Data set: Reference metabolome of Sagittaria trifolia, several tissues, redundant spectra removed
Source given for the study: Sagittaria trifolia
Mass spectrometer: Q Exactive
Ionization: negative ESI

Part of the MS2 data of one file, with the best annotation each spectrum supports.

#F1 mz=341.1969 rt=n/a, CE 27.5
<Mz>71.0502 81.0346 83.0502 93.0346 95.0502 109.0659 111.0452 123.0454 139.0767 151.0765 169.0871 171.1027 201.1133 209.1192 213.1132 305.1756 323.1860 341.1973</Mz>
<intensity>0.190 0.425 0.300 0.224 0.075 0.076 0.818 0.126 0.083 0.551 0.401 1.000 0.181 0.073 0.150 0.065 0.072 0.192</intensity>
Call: The ion is C18H29O6-. (p = 1.00)

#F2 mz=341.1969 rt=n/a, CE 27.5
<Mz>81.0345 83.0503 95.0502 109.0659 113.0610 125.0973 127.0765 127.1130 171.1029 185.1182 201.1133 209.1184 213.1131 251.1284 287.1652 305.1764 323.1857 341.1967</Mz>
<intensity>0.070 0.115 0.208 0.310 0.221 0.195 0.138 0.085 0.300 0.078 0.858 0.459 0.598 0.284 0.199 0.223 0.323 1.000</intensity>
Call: Ion C18H29O6-, likely [M-H]- of C18H30O6; structure open. (p = 0.99)

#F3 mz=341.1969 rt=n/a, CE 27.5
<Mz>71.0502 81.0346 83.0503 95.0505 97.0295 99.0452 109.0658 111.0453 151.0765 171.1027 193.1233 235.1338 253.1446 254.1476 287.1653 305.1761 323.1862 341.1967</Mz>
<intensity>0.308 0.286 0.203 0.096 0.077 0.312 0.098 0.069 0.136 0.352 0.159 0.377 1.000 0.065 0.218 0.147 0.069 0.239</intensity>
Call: Ion C18H29O6-, likely [M-H]- of C18H30O6; structure open. (p = 0.98)

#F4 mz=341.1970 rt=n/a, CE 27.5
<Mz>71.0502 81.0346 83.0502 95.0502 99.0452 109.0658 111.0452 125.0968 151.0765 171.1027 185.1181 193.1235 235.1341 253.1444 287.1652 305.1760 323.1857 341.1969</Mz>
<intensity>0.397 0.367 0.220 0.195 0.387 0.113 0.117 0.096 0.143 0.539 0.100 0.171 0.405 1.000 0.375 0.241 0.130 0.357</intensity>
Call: Ion C18H29O6-, likely [M-H]- of C18H30O6; structure open. (p = 0.97)

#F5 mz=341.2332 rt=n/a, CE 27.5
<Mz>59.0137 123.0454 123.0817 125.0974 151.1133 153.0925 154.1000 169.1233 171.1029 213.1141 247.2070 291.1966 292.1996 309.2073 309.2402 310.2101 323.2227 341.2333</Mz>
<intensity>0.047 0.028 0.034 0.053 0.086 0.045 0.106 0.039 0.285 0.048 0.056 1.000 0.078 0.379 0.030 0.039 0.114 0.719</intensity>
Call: Ion C19H33O5-, likely [M-H]- of C19H34O5; structure open. (p = 0.95).
Possible structures for C19H34O5 [M-H]- (probability): 13-Hydroxy-9-methoxy-10-oxo-11-octadecenoic acid, CCCCCC(O)C=CC(=O)C(CCCCCCCC(=O)O)OC 0.19 | 9-hydroxy-13-methoxy-12-oxooctadec-10-enoic acid, CCCCCC(OC)C(=O)C=CC(O)CCCCCCCC(=O)O 0.04 | something else 0.77

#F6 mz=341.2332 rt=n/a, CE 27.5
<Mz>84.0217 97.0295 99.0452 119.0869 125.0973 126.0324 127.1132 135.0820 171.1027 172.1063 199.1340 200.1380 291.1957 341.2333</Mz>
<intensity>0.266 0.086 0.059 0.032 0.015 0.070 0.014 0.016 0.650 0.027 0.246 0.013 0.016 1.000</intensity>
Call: Ion C19H33O5-, likely [M-H]- of C19H34O5; structure open. (p = 0.97)

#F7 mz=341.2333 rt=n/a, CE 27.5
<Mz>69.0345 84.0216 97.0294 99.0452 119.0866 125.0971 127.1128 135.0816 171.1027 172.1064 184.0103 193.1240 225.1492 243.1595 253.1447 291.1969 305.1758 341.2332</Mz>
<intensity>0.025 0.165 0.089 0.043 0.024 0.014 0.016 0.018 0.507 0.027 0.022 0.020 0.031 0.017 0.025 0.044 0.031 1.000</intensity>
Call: Ion C19H33O5-, likely [M-H]- of C19H34O5; structure open. (p = 0.98)

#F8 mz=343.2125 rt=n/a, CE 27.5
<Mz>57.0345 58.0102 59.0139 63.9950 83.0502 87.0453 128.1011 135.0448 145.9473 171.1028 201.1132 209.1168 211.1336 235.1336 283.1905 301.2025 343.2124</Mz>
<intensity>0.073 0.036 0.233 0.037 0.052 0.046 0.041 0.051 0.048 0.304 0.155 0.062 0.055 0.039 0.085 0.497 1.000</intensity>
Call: The ion is C18H31O6-. (p = 0.99)

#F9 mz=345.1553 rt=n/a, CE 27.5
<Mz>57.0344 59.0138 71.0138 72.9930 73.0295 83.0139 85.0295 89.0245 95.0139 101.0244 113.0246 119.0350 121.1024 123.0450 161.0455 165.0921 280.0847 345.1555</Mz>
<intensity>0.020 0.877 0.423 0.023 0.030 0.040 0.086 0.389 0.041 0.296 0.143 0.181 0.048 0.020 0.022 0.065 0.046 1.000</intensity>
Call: Ion C16H25O8-, likely [M-H]- of C16H26O8; structure open. (p = 0.99)

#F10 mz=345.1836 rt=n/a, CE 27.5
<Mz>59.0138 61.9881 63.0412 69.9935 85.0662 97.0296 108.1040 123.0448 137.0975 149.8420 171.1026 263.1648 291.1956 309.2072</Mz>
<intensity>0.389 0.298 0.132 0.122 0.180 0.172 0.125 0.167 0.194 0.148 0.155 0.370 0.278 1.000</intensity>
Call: The ion is C18H30ClO4-. (p = 0.99)

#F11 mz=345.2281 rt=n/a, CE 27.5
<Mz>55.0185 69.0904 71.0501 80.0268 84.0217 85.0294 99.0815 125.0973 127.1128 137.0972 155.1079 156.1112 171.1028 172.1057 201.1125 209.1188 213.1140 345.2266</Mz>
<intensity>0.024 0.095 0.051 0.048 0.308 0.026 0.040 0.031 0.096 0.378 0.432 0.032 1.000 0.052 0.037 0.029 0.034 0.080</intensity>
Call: The ion is C18H33O6-. Likely class: Fatty Acyls. (p = 1.00)

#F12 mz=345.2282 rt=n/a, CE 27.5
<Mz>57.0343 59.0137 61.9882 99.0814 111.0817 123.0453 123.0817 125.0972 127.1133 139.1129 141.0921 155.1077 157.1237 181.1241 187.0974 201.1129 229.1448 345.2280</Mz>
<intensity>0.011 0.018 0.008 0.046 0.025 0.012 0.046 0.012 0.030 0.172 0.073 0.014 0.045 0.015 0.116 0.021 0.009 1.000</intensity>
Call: The ion is C18H33O6-. (p = 1.00)

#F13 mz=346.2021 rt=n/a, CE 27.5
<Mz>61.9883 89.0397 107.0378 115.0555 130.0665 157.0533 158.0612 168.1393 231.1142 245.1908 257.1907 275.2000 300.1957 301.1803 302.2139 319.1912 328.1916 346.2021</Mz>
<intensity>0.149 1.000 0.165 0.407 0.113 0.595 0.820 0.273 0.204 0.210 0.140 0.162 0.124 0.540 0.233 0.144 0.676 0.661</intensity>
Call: Tentative composition C20H28NO4-. (p = 0.90)

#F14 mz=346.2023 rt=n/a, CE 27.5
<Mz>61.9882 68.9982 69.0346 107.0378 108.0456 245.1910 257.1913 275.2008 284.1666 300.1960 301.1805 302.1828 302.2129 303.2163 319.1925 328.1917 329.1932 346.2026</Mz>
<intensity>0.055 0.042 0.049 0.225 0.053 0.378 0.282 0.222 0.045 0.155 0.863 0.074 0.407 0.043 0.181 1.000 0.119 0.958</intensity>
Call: The ion is C20H28NO4-. (p = 0.99)

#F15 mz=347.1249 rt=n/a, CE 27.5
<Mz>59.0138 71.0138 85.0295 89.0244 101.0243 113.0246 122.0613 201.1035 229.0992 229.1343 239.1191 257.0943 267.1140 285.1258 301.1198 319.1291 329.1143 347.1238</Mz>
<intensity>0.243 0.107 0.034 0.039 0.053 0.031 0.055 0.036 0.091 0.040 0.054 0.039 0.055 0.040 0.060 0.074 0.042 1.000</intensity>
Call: The ion is C17H19N2O6-. (p = 0.99)

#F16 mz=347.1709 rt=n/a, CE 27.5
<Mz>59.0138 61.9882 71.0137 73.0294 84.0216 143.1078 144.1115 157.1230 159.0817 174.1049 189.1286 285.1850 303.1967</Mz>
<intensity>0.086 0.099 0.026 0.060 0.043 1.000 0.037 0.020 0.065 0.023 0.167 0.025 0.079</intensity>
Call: The ion is C16H27O8-. (p = 0.99)

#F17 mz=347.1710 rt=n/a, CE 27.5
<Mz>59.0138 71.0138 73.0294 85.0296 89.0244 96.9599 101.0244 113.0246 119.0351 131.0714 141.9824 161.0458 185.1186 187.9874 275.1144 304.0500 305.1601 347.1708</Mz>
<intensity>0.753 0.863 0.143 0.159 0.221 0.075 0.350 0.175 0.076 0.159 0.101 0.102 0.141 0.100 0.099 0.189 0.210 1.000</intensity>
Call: Ion C16H27O8-, likely [M-H]- of C16H28O8; structure open. (p = 0.92)

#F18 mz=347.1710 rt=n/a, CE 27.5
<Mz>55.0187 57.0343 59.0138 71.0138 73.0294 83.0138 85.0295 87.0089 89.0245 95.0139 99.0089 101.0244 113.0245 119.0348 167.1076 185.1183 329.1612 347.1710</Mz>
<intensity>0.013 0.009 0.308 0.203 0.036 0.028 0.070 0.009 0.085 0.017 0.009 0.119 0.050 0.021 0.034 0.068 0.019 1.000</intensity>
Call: Ion C16H27O8-, likely [M-H]- of C16H28O8; structure open. (p = 0.95)

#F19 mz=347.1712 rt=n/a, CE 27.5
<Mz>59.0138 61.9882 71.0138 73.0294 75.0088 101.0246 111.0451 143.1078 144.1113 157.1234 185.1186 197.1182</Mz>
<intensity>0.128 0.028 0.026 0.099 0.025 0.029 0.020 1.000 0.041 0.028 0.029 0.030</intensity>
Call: The ion is C16H27O8-. (p = 0.99)

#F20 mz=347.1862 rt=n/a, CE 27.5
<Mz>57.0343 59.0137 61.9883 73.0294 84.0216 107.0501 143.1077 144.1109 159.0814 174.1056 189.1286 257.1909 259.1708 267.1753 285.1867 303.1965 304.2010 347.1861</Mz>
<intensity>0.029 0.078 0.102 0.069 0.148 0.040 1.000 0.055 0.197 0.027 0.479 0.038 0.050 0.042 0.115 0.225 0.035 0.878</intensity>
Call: The ion is C20H27O5-. (p = 0.98)

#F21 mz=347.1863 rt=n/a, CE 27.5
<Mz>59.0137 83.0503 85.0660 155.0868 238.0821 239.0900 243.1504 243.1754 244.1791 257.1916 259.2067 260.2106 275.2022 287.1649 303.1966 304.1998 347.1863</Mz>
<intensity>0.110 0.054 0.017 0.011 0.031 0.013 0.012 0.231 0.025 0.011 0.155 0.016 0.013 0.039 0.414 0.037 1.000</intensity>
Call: The ion is C20H27O5-. (p = 1.00)

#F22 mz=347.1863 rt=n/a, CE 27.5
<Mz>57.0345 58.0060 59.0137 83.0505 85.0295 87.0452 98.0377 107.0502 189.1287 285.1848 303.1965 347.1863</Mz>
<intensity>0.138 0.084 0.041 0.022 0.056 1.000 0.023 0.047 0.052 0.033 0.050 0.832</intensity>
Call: The ion is C20H27O5-. (p = 1.00)

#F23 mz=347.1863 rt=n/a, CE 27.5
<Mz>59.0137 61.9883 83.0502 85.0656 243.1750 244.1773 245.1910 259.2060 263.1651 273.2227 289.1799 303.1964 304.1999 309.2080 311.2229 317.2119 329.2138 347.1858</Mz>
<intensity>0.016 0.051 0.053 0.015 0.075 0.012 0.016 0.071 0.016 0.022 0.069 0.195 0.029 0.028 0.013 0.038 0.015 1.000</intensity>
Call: The ion is C20H27O5-. (p = 1.00)

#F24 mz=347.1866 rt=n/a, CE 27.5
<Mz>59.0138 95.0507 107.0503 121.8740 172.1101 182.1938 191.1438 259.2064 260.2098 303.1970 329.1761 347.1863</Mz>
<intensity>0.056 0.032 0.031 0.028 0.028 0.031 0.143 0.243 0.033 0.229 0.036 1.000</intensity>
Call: The ion is C20H27O5-. (p = 1.00)

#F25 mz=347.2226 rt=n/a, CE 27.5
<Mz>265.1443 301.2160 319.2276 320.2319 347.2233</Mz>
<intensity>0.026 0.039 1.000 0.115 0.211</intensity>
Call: The ion is C21H31O4-. (p = 0.99)

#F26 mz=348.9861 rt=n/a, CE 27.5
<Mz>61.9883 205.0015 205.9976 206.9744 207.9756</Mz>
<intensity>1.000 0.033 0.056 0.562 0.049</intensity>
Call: Not annotated.

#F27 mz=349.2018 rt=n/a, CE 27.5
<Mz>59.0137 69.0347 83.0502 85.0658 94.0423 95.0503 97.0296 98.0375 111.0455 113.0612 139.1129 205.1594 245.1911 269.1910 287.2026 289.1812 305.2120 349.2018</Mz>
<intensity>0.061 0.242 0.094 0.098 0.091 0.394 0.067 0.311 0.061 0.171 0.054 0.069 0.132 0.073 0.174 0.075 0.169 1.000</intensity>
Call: The ion is C20H29O5-. (p = 1.00)

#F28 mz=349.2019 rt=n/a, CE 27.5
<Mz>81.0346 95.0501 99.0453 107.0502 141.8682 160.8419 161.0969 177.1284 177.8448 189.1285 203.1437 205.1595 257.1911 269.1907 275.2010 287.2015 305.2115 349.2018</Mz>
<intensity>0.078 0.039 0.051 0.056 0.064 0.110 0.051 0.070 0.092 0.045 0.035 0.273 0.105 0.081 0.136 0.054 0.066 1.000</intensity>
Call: Ion C20H29O5-, likely [M-H]- of C20H30O5; structure open. (p = 0.99)

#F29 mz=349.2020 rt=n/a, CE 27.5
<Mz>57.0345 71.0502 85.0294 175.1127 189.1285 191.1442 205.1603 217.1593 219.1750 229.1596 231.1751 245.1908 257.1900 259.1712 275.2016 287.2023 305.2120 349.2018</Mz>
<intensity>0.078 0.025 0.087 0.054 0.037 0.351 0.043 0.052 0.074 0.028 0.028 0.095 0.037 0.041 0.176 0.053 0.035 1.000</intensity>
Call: Ion C20H29O5-, likely [M-H]- of C20H30O5; structure open. (p = 0.99)
